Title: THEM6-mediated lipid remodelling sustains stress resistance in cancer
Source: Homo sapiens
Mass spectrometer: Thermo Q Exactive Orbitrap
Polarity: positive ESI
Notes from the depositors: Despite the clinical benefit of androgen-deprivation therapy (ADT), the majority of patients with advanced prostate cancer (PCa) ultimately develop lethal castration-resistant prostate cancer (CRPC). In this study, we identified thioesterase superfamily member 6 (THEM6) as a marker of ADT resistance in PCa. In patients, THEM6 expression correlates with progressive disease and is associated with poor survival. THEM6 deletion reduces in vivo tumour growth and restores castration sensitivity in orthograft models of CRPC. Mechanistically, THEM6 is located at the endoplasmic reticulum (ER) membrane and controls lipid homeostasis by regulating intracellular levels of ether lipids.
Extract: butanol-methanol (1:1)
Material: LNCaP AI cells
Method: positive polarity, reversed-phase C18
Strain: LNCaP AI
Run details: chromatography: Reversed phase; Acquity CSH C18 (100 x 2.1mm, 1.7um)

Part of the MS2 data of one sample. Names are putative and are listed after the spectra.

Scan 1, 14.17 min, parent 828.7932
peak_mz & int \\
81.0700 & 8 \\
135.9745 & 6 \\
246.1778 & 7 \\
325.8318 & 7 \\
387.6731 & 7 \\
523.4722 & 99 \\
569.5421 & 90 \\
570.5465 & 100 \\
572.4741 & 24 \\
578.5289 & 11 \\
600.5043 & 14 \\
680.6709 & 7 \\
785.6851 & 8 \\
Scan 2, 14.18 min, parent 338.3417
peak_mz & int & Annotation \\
53.0030 & 2 &  \\
57.0702 & 7 & C4H9+ \\
69.0700 & 14 & C5H9+ \\
70.9396 & 3 &  \\
71.0490 & 3 &  \\
71.0857 & 5 & C5H11+ \\
81.0700 & 13 & C6H9+ \\
83.0856 & 22 & C6H11+ \\
85.1011 & 11 & C6H13+ \\
87.9027 & 2 &  \\
95.0856 & 14 & C7H11+ \\
97.1013 & 23 & C7H13+ \\
100.0757 & 6 & C5H10NO+ \\
107.0859 & 4 & C8H11+ \\
109.1012 & 13 & C8H13+ \\
111.0802 & 3 & C7H11O+ \\
111.1169 & 12 & C8H15+ \\
114.0911 & 5 & C6H12NO+ \\
121.1014 & 6 & C9H13+ \\
123.1174 & 3 & C9H15+ \\
125.0964 & 3 & C8H13O+ \\
125.1325 & 6 & C9H17+ \\
128.1073 & 5 & C7H14NO+ \\
135.1170 & 13 & C10H15+ \\
149.1327 & 18 & C11H17+ loss of C11H27NO \\
156.1387 & 5 & C9H18NO+ loss of C13H26 \\
163.1484 & 11 & C12H19+ loss of C10H25NO \\
177.1642 & 4 & C13H21+ loss of C9H23NO \\
184.1709 & 3 &  \\
191.1779 & 4 &  \\
198.1854 & 3 & C12H24NO+ loss of C10H20 \\
240.2323 & 3 & C15H30NO+ loss of C7H14 \\
275.2866 & 3 &  \\
303.3054 & 29 & C22H39+ loss of H2O + NH3 \\
321.3144 & 40 & C22H41O+ loss of NH3 \\
338.3419 & 100 & C22H44NO+ (precursor) \\
Scan 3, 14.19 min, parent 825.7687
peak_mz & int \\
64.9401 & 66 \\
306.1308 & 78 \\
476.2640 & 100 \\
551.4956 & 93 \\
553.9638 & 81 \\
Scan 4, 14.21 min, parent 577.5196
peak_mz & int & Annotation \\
52.9947 & 2 &  \\
57.0702 & 12 & C4H9+ \\
67.0543 & 4 & C5H7+ \\
69.0701 & 14 & C5H9+ \\
71.0857 & 6 & C5H11+ \\
81.0700 & 17 & C6H9+ \\
83.0857 & 19 & C6H11+ \\
85.1012 & 13 & C6H13+ \\
95.0857 & 27 & C7H11+ \\
97.1013 & 20 & C7H13+ \\
109.1015 & 16 & C8H13+ \\
111.1168 & 3 & C8H15+ \\
121.1013 & 4 & C9H13+ \\
123.1173 & 3 & C9H15+ \\
135.1175 & 4 & C10H15+ \\
239.2375 & 6 & C16H31O+ \\
242.8849 & 3 &  \\
247.2430 & 4 & C18H31+ \\
265.2520 & 6 & C18H33O+ \\
303.0457 & 3 &  \\
436.9629 & 3 &  \\
495.1483 & 3 &  \\
577.5177 & 100 & C37H69O4+ (precursor) \\
Scan 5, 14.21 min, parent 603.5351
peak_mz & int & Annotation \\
55.0541 & 4 & C4H7+ \\
57.0702 & 5 & C4H9+ \\
69.0701 & 18 & C5H9+ \\
71.0857 & 5 & C5H11+ \\
74.9009 & 4 &  \\
81.0699 & 8 & C6H9+ \\
83.0856 & 11 & C6H11+ \\
95.0857 & 29 & C7H11+ \\
97.1015 & 11 & C7H13+ \\
109.1013 & 19 & C8H13+ \\
111.1176 & 5 & C8H15+ \\
121.1017 & 10 & C9H13+ \\
134.9672 & 5 &  \\
135.1171 & 22 & C10H15+ \\
197.8172 & 5 &  \\
265.2521 & 27 & C18H33O+ \\
439.2580 & 7 &  \\
603.5352 & 100 & C39H71O4+ (precursor) \\
Scan 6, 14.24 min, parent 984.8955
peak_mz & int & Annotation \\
85.1013 & 9 & C6H13+ \\
102.1277 & 100 &  \\
154.1270 & 7 &  \\
172.1743 & 7 &  \\
718.2042 & 12 &  \\
Scan 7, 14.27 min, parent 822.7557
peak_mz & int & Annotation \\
57.0702 & 6 & C4H9+ \\
64.9630 & 3 &  \\
71.0860 & 4 &  \\
75.9163 & 3 &  \\
81.0698 & 5 & C6H9+ \\
83.0855 & 5 & C6H11+ \\
95.0859 & 5 & C7H11+ \\
109.1012 & 6 & C8H13+ \\
137.1327 & 4 & C10H17+ \\
151.1475 & 4 & C11H19+ \\
155.8344 & 3 &  \\
237.2206 & 6 & C16H29O+ \\
239.2380 & 6 & C16H31O+ \\
250.9911 & 3 &  \\
264.7323 & 3 &  \\
313.2737 & 18 & C19H37O3+ \\
348.6629 & 3 &  \\
430.9902 & 4 &  \\
521.4556 & 6 & C33H61O4+ \\
523.4733 & 35 & C33H63O4+ \\
538.8592 & 4 &  \\
547.5290 & 4 &  \\
549.4886 & 100 & C35H65O4+ \\
551.5044 & 78 & C35H67O4+ \\
563.5033 & 7 & C36H67O4+ \\
577.5197 & 30 & C37H69O4+ \\
Scan 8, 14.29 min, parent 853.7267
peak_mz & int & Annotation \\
60.0812 & 1 &  \\
90.9144 & 1 &  \\
527.6594 & 2 &  \\
551.4998 & 2 & C33H68NaO4+ \\
571.4688 & 3 & C35H64NaO4+ \\
597.4878 & 8 & C37H66NaO4+ \\
599.5058 & 2 & C39H67O4+ \\
619.4431 & 2 &  \\
660.7474 & 2 &  \\
853.7263 & 100 & C53H98NaO6+ (precursor) \\
Scan 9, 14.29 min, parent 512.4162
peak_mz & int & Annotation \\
89.0598 & 74 & C4H9O2+ \\
133.0860 & 100 & C6H13O3+ \\
177.1122 & 30 & C8H17O4+ \\
256.2610 & 7 &  \\
283.2646 & 10 &  \\
327.2009 & 72 & C14H31O8+ loss of C12H27N \\
401.2499 & 7 &  \\
Scan 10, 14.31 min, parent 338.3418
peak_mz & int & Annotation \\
56.9346 & 2 &  \\
57.0702 & 5 & C4H9+ \\
69.0701 & 5 & C5H9+ \\
71.0857 & 7 & C5H11+ \\
81.0701 & 14 & C6H9+ \\
83.0856 & 22 & C6H11+ \\
85.1012 & 3 & C6H13+ \\
95.0858 & 17 & C7H11+ \\
97.0648 & 4 & C6H9O+ \\
97.1012 & 32 & C7H13+ \\
100.0761 & 6 & C5H10NO+ \\
107.0861 & 3 & C8H11+ \\
109.1012 & 15 & C8H13+ \\
111.0805 & 4 & C7H11O+ \\
111.1169 & 15 & C8H15+ \\
114.0915 & 13 & C6H12NO+ \\
121.1007 & 9 & C9H13+ \\
123.1167 & 5 & C9H15+ \\
125.0963 & 3 & C8H13O+ \\
125.1326 & 6 & C9H17+ \\
128.1072 & 6 & C7H14NO+ \\
129.9131 & 3 &  \\
135.1174 & 5 & C10H15+ \\
142.1230 & 3 & C8H16NO+ loss of C14H28 \\
149.1335 & 5 & C11H17+ loss of C11H27NO \\
153.1275 & 3 & C10H17O+ loss of C12H27N \\
163.1485 & 5 & C12H19+ loss of C10H25NO \\
177.1656 & 3 &  \\
184.1702 & 4 & C11H22NO+ loss of C11H22 \\
198.1855 & 6 & C12H24NO+ loss of C10H20 \\
251.2389 & 3 &  \\
268.2627 & 4 &  \\
286.7553 & 3 &  \\
303.3059 & 31 & C22H39+ loss of H2O + NH3 \\
321.3147 & 34 & C22H41O+ loss of NH3 \\
338.3419 & 100 & C22H44NO+ (precursor) \\
Scan 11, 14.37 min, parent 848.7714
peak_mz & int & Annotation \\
81.0700 & 17 & C6H9+ \\
86.9620 & 12 &  \\
109.1015 & 14 & C8H13+ \\
159.1490 & 13 &  \\
230.7711 & 13 &  \\
245.2272 & 14 & C18H29+ \\
313.2756 & 16 & C19H37O3+ \\
339.0275 & 12 &  \\
549.4888 & 100 & C35H65O4+ \\
551.5031 & 62 & C35H67O4+ \\
575.5032 & 77 & C37H67O4+ \\
577.5186 & 90 & C37H69O4+ \\
767.1624 & 13 &  \\
Scan 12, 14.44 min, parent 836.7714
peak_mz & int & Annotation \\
96.0312 & 7 &  \\
109.1014 & 9 & C8H13+ \\
197.0857 & 8 &  \\
313.2733 & 15 & C19H37O3+ \\
537.4855 & 34 & C34H65O4+ \\
549.4848 & 39 &  \\
551.5005 & 46 &  \\
563.5023 & 100 & C36H67O4+ \\
565.5219 & 65 & C36H69O4+ \\
577.5180 & 38 & C37H69O4+ \\

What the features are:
1 (828.7932): Not annotated.
2 (338.3417): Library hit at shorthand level: FA 22:1 amide | C22H43NO | [M+H]+. Class: fatty acid amide.
3 (825.7687): Unassigned.
4 (577.5196): The ion is C37H69O4+. Class: Glycerolipids. Confidence 1.00.
5 (603.5351): The ion is C39H71O4+. Class: Glycerolipids. Confidence 1.00.
6 (984.8955): The ion is C63H118NO6+. Confidence 0.91.
7 (822.7557): triacylglycerol; TG 48:1; C51H96O6; [M+NH4]+.
8 (853.7267): Best ion formula, uncertain: C53H98NaO6+.
9 (512.4162): Ion C26H58NO8+, likely [M+NH4]+ of C26H54O8; structure open. Class: Organooxygen compounds.
Candidates for C26H54O8 [M+NH4]+, with the chance of each: Dodecylheptaglycol, CCCCCCCCCCCCOCCOCCOCCOCCOCCOCCOCCO, p=0.30 | CCCCCCCCCCC(C)OCCOCCOCCOCCOCCOCCOCCO (in silico), p=0.05 | not listed, p=0.65
10 (338.3418): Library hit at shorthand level: FA 22:1 amide | C22H43NO | [M+H]+.
11 (848.7714): Level 3: TG 50:2 | C53H98O6 | [M+NH4]+.
12 (836.7714): Level 3: TG 49:1 | C52H98O6 | [M+NH4]+.
